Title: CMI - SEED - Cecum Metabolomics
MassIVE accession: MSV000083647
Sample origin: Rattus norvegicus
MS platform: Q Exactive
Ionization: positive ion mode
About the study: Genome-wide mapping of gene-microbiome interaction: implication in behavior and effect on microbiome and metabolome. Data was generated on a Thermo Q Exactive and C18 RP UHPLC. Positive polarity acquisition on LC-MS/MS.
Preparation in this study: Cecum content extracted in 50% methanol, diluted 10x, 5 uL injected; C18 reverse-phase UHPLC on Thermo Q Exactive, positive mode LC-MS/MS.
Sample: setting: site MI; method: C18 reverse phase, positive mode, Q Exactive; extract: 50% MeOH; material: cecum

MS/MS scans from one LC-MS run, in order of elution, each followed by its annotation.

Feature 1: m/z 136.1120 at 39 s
55.9348	16
58.9007	12
76.9328	12
91.0542	107	C7H7+ (C2H7N lost)
110.0347	20
118.0651	47
119.0490	48
121.0884	54	C8H11N+•
136.1119	999	C9H14N+ precursor
Interpretation: The ion is C9H14N+.

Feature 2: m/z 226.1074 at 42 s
55.0547	141	C4H7+
59.0496	25	C3H7O+
82.0651	41	C5H8N+
83.0492	58	C5H7O+
101.0596	204	C5H9O2+
126.0548	476	C6H8NO2+
127.0386	25	C6H7O3+ (C5H9NO lost)
127.0582	16
208.0970	41	C11H14NO3+ (H2O lost)
226.1072	999	C11H16NO4+ precursor
Interpretation: Ion C11H16NO4+, likely [M+H]+ of C11H15NO4; structure open.
Candidates for C11H15NO4 [M+H]+, with the chance of each: 5-(3-hydroxy-2-methyl-4-oxo-1-pyridinyl)pentanoic acid, Cc1c(O)c(=O)ccn1CCCCC(=O)O: 0.17; Cc1cc(O)cc(=O)n1CCCCC(=O)O (in silico): 0.06; none of these: 0.77

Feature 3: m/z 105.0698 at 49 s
53.0391	61	C4H5+ (C4H4 lost)
58.0656	49
60.0811	18
79.0543	211	C6H7+ (C2H2 lost)
81.0337	12
95.0493	36
103.0541	166
105.0698	999	C8H9+ precursor
Interpretation: The ion is C8H9+.

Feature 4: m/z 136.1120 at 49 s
55.9347	20
76.9332	18
91.0539	26	C7H7+ (C2H7N lost)
108.1294	12
117.9593	24
121.0883	54	C8H11N+•
136.1119	999	C9H14N+ precursor
Interpretation: The ion is C9H14N+.

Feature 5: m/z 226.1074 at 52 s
55.0547	143	C4H7+
59.0495	17
82.0652	8
83.0491	44	C5H7O+
101.0596	218	C5H9O2+
126.0548	604	C6H8NO2+
208.0971	12
220.8319	9
226.1073	999	C11H16NO4+ precursor
Interpretation: Best ion formula, uncertain: C11H16NO4+.
Candidates for C11H15NO4 [M+H]+, with the chance of each: 5-(3-hydroxy-2-methyl-4-oxo-1-pyridinyl)pentanoic acid, Cc1c(O)c(=O)ccn1CCCCC(=O)O: 0.35; none of these: 0.65

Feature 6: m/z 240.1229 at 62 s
54.0336	28	C3H4N+
55.0547	56	C4H7+
83.0492	42	C5H7O+
101.0596	241	C5H9O2+
103.1142	34
125.0470	60
140.0703	656	C7H10NO2+
240.1226	999	C12H18NO4+ precursor
Interpretation: The ion is C12H18NO4+.

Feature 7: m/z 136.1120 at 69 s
55.9349	10
71.0694	10
76.9331	14
91.0541	40	C7H7+ (C2H7N lost)
109.0646	11
121.0884	58	C8H11N+•
136.1119	999	C9H14N+ precursor
Interpretation: The ion is C9H14N+.

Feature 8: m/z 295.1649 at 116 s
55.0547	38	C4H7+
98.1339	41
102.0626	29
136.0758	212	C8H10NO+
195.1122	251	C10H15N2O2+
253.8330	32
295.1648	999	C15H23N2O4+ precursor
Interpretation: The ion is C15H23N2O4+.

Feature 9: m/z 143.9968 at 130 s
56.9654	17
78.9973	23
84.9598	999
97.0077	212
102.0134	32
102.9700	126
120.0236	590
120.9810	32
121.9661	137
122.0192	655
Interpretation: No confident match or formula.

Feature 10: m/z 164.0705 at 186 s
59.0479	12
79.0538	12
93.0697	30
100.0246	18
105.0700	18
121.0997	12
136.0755	999	C8H10NO+ (CO lost)
137.0791	52
140.9721	19
164.0705	279	C9H10NO2+ precursor
Interpretation: The ion is C9H10NO2+.

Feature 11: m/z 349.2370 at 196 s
119.0853	45	C9H11+
159.1167	43	C12H15+
241.1957	47	C18H25+
267.2094	43	C20H27+ (CH6O4 lost)
283.2053	122	C20H27O+ (CH6O3 lost)
285.2210	59	C20H29O+ (CH2O2 + H2O lost)
295.2042	121	C21H27O+ (3 H2O lost)
301.2159	107	C20H29O2+ (CH4O2 lost)
331.2262	48	C21H31O3+ (H2O lost)
349.2379	999	C21H33O4+ precursor
Interpretation: The ion is C21H33O4+.

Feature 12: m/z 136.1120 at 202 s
81.0334	6
91.0542	42	C7H7+ (C2H7N lost)
93.0697	12	C7H9+ (C2H5N lost)
95.0854	6	C7H11+ (C2H3N lost)
100.9835	6
108.0808	12	C7H10N+ (C2H4 lost)
115.9438	6
121.0884	56	C8H11N+•
125.8796	6
136.1119	999	C9H14N+ precursor
Interpretation: The ion is C9H14N+.

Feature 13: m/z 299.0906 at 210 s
58.0331	25
107.0490	999	C7H7O+
136.1256	30
205.0489	42	C11H9O4+ (C6H6O lost)
239.0696	191	C15H11O3+ (C2H4O2 lost)
250.7698	35
253.0854	213	C16H13O3+ (CH2O2 lost)
281.0808	142	C17H13O4+ (H2O lost)
Interpretation: The ion is C17H15O5+.

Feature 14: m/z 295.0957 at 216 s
107.0492	139	C7H7O+
121.1003	73
157.1015	62
221.0956	144	C16H13O+ (C2H2O3 lost)
221.1313	85
231.0813	139
249.0912	358	C17H13O2+ (CH2O2 lost)
259.0753	105	C18H11O2+ (2 H2O lost)
277.0855	777	C18H13O3+ (H2O lost)
295.0960	999	C18H15O4+ precursor
Interpretation: The ion is C18H15O4+.

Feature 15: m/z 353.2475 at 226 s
51.9485	52
72.8903	61
81.0698	105	C6H9+
145.1011	105	C11H13+
211.1471	95	C16H19+
233.9574	70
295.9566	89
335.2359	151	C24H31O+ (H2O lost)
353.2474	999	C24H33O2+ precursor
Interpretation: The ion is C24H33O2+.
Candidates, with the chance of each: CCC12CCC3C4CCC(=O)C=C4C4CC4C3C1C1CC1C21CCCO1 as [M+H]+: 0.11; CC12CCC3C4CCC(=O)C=C4C4(CC4)CC3C1C1CC1C21CCCO1 as [M+H]+: 0.05; 3-Oxo-5beta-chola-7,11-dien-24-oic Acid, CC(CCC(=O)O)C1CCC2C3=CCC4CC(=O)CCC4(C)C3C=CC21C as [M+H-H2O]+: 0.04; none of these: 0.80

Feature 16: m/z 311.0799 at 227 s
68.0497	69
108.0441	430	C6H6NO+
156.0113	582	C6H6NO2S+ from *S(=O)(=O)c1ccc(N)cc1
156.0766	927	C6H10N3O2+ from *Nc1cc(OC)nc(OC)n1
201.9324	37
218.0233	59	C6H8N3O4S+ from *S(=O)(=O)Nc1cc(OC)nc(OC)n1
245.1032	181	C12H13N4O2+ (H2O2S lost)
264.0846	118
282.0956	35
311.0795	999	C12H15N4O4S+ precursor
Interpretation: Sulfadimethoxine, C12H14N4O4S, [M+H]+, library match (level 2). SMILES COc1cc(NS(=O)(=O)c2ccc(N)cc2)nc(OC)n1 Isomers are not excluded.

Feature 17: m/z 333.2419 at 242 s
107.0854	109	C8H11+
121.1010	66	C9H13+
135.1166	81	C10H15+
145.1008	66	C11H13+
147.1167	81	C11H15+
159.1168	68	C12H15+
285.2200	73
297.2209	75	C21H29O+ (2 H2O lost)
315.2301	67
333.2420	999	C21H33O3+ precursor
Interpretation: Formula C21H32O3, ion [M+H]+. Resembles Alfaxalone (CC(=O)C1CCC2C3CCC4CC(O)CCC4(C)C3C(=O)CC12C) but not peak for peak; possibly an isomer.

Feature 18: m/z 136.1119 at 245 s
79.0546	7	C6H7+ (C3H7N lost)
81.0700	10	C6H9+ (C3H5N lost)
91.0543	25	C7H7+ (C2H7N lost)
93.0699	9	C7H9+ (C2H5N lost)
95.0854	7	C7H11+ (C2H3N lost)
107.0856	8	C8H11+ (CH3N lost)
108.0449	5
109.0647	16
121.0886	50	C8H11N+•
136.1120	999	C9H14N+ precursor
Interpretation: The ion is C9H14N+.

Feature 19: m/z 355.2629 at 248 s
107.0854	98	C8H11+
119.0854	130	C9H11+
121.1012	116	C9H13+
133.1012	120	C10H13+
135.1168	112	C10H15+
145.1010	135	C11H13+
159.1165	227	C12H15+
161.1325	100	C12H17+
199.1487	163	C15H19+
355.2625	999	C24H35O2+ precursor
Interpretation: The ion is C24H35O2+.

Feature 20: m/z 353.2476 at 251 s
81.0700	59	C6H9+
107.0853	54	C8H11+
157.1008	205	C12H13+
159.1167	145	C12H15+
171.1166	50	C13H15+
183.1163	87	C14H15+
211.1479	123	C16H19+
317.2270	93	C24H29+ (2 H2O lost)
335.2353	209	C24H31O+ (H2O lost)
353.2484	999	C24H33O2+ precursor
Interpretation: The ion is C24H33O2+.

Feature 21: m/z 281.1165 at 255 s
105.0699	27
107.0490	59	C7H7O+
133.0646	999	C9H9O+
134.0680	34
149.0598	84	C9H9O2+
235.1125	11
245.0970	53
263.1061	164	C18H15O2+ (H2O lost)
281.1166	181	C18H17O3+ precursor
Interpretation: The ion is C18H17O3+.
Candidates for C18H18O4 [M+H-H2O]+, with the chance of each: Enterolactone, O=C1OCC(Cc2cccc(O)c2)C1Cc1cccc(O)c1: 0.30; none of these: 0.70

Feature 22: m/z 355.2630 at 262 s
81.0699	157	C6H9+
105.0698	133	C8H9+
107.0853	105	C8H11+
133.1011	110	C10H13+
135.1166	111	C10H15+
145.1011	124	C11H13+
147.1167	112	C11H15+
159.1167	170	C12H15+
213.1634	139	C16H21+
355.2633	999	C24H35O2+ precursor
Interpretation: The ion is C24H35O2+.

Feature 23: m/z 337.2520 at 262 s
85.0648	47	C5H9O+
95.0855	63	C7H11+
159.1165	62	C12H15+
209.1326	391	C16H17+
211.1483	49	C16H19+
225.1628	69	C17H21+
227.1432	212	C16H19O+
291.2122	49
319.2412	422	C24H31+ (H2O lost)
337.2520	999	C24H33O+ precursor
Interpretation: Best ion formula, uncertain: C24H33O+.

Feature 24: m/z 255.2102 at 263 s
81.0698	58	C6H9+
127.0835	48
145.1009	184	C11H13+
147.1167	83	C11H15+
159.1166	122	C12H15+ (C7H12 lost)
173.1321	74	C13H17+ (C6H10 lost)
232.9277	80
237.0033	50
255.2101	999	C19H27+ precursor
Interpretation: The ion is C19H27+.
Candidates for C19H30O2 [M+H-2H2O]+, with the chance of each: CC12CCC3C(CCC4CC(O)CCC43C)C1=CCC2O: 0.13; CC12C=CCC1C1C(O)CC3CC(O)CCC3(C)C1CC2: 0.06; none of these: 0.81

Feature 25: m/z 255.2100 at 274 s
81.0699	75	C6H9+
95.0854	55	C7H11+
105.0696	45	C8H9+
145.1009	110	C11H13+
147.1163	84	C11H15+
159.1167	173	C12H15+ (C7H12 lost)
173.1328	100	C13H17+ (C6H10 lost)
185.1326	48	C14H17+ (C5H10 lost)
199.1478	55	C15H19+ (C4H8 lost)
255.2103	999	C19H27+ precursor
Interpretation: The ion is C19H27+. Likely class: Steroids and steroid derivatives.
Candidates for C19H30O2 [M+H-2H2O]+, with the chance of each: CC12C=CCC1C1C(O)CC3CC(O)CCC3(C)C1CC2: 0.10; none of these: 0.90

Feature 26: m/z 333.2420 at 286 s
95.0856	680	C7H11+
107.0855	566	C8H11+
109.1011	462	C8H13+
121.1011	547	C9H13+
135.1164	498	C10H15+
147.1172	507	C11H15+
255.2113	562	C19H27+ (C2H6O3 lost)
273.2200	476	C19H29O+ (C2H4O2 lost)
297.2205	667	C21H29O+ (2 H2O lost)
315.2312	999	C21H31O2+ (H2O lost)
Interpretation: Ion C21H33O3+, likely [M+H]+ of C21H32O3; structure open.
Candidates for C21H32O3 [M+H]+, with the chance of each: Alfaxalone, CC(=O)C1CCC2C3CCC4CC(O)CCC4(C)C3C(=O)CC12C: 0.24; CC(=O)C1CCC2C3CCC4CCC(O)CC4(C)C3C(=O)CC12C: 0.06; CC(=O)C1CCC2C3CCC4CCCC(O)C4(C)C3C(=O)CC12C: 0.05; CC(=O)C1CCC2C3CCC4CC(O)C(=O)CC4(C)C3CCC12C: 0.05; CC(=O)C1CCC2(C)C(CCC3C4CCC(=O)OC4(C)CCC32)C1 (in silico): 0.03; none of these: 0.57

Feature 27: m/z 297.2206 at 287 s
85.0648	158	C5H9O+
95.0855	108	C7H11+
107.0857	89	C8H11+
145.1008	94	C11H13+
159.1165	120	C12H15+
171.1167	197	C13H15+
183.1168	83	C14H15+
253.1952	119	C19H25+ (C2H4O lost)
279.2096	167	C21H27+ (H2O lost)
297.2207	999	C21H29O+ precursor
Interpretation: The ion is C21H29O+.

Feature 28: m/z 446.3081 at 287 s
75.0265	999	C3H7S+
92.0529	186	C3H10NS+
147.1167	101	C11H15+
159.1168	38
161.1322	87	C12H17+
173.1325	45	C13H17+
175.1478	40	C13H19+
337.2509	135	C24H33O+
428.2977	163	C27H42NOS+ (H2O lost)
446.3083	290	C27H44NO2S+ precursor
Interpretation: Best ion formula, uncertain: C27H44NO2S+.

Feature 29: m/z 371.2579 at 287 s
81.0700	226	C6H9+
95.0855	190	C7H11+
147.1172	201	C11H15+
157.1012	205	C12H13+
159.1164	341	C12H15+
175.1115	269	C12H15O+
211.1478	202	C16H19+
335.2365	438	C24H31O+ (2 H2O lost)
353.2477	954	C24H33O2+ (H2O lost)
371.2585	999	C24H35O3+ precursor
Interpretation: The ion is C24H35O3+. Likely class: Steroids and steroid derivatives.

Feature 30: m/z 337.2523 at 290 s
95.0854	64	C7H11+
107.0855	51	C8H11+
123.0806	148	C8H11O+
133.1009	53	C10H13+
159.1166	265	C12H15+
197.1319	48	C15H17+
211.1483	55	C16H19+
303.1696	46
319.2410	213	C24H31+ (H2O lost)
337.2531	999	C24H33O+ precursor
Interpretation: Best ion formula, uncertain: C24H33O+.

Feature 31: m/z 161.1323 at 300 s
78.9307	37
81.0702	111	C6H9+ (C6H8 lost)
91.0542	160	C7H7+ (C5H10 lost)
93.0701	51	C7H9+ (C5H8 lost)
105.0698	478	C8H9+ (C4H8 lost)
119.0856	539	C9H11+ (C3H6 lost)
119.9571	55
133.1012	347	C10H13+ (C2H4 lost)
138.0334	46
161.1324	999	C12H17+ precursor
Interpretation: The ion is C12H17+.

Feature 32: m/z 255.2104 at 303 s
133.1009	73	C10H13+
143.0859	68	C11H11+
145.1012	84	C11H13+
147.1168	84	C11H15+
159.1167	103	C12H15+ (C7H12 lost)
171.1169	100	C13H15+ (C6H12 lost)
185.1323	149	C14H17+ (C5H10 lost)
199.1484	170	C15H19+ (C4H8 lost)
213.1633	81	C16H21+ (C3H6 lost)
255.2104	999	C19H27+ precursor
Interpretation: The ion is C19H27+. Possibly formed in the source.

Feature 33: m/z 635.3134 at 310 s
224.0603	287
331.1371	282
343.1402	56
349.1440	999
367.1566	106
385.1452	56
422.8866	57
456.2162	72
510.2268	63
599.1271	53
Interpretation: Not annotated.

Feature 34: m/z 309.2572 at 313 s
81.0700	57	C6H9+
107.0856	76	C8H11+
145.1013	159	C11H13+
147.1162	58	C11H15+
149.1322	64	C11H17+
161.1329	55	C12H17+
199.1479	142	C15H19+
201.1639	56	C15H21+
213.1641	202	C16H21+ (C7H12 lost)
309.2569	999	C23H33+ precursor
Interpretation: The ion is C23H33+.

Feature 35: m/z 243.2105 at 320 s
81.0700	134	C6H9+
95.0856	185	C7H11+
109.1013	97	C8H13+
121.1012	87	C9H13+
135.1172	141	C10H15+
147.1167	133	C11H15+ (C7H12 lost)
149.1327	129	C11H17+ (C7H10 lost)
161.1326	101	C12H17+ (C6H10 lost)
187.1481	119	C14H19+ (C4H8 lost)
243.2105	999	C18H27+ precursor
Interpretation: The ion is C18H27+.

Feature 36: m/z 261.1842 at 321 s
105.0695	98	C8H9+
119.0855	334	C9H11+
121.1013	123	C9H13+
133.1012	354	C10H13+
145.1005	121	C11H13+
147.1164	320	C11H15+
161.1325	275	C12H17+
201.1634	136	C15H21+ (C2H4O2 lost)
243.1745	92	C17H23O+ (H2O lost)
261.1844	999	C17H25O2+ precursor
Interpretation: The ion is C17H25O2+.

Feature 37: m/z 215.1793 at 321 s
95.0856	58	C7H11+
105.0699	37	C8H9+
119.0856	141	C9H11+ (C7H12 lost)
121.1012	49	C9H13+ (C7H10 lost)
133.1010	139	C10H13+ (C6H10 lost)
145.1008	103	C11H13+ (C5H10 lost)
151.9385	89
159.1167	147	C12H15+ (C4H8 lost)
173.1330	123	C13H17+ (C3H6 lost)
215.1794	999	C16H23+ precursor
Interpretation: The ion is C16H23+.

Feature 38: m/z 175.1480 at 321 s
81.0700	187	C6H9+ (C7H10 lost)
93.0698	187	C7H9+ (C6H10 lost)
95.0854	136	C7H11+ (C6H8 lost)
105.0698	218	C8H9+ (C5H10 lost)
107.0853	53	C8H11+ (C5H8 lost)
119.0856	283	C9H11+ (C4H8 lost)
133.1013	273	C10H13+ (C3H6 lost)
147.1167	211	C11H15+ (C2H4 lost)
151.9381	124
175.1479	999	C13H19+ precursor
Interpretation: The ion is C13H19+.
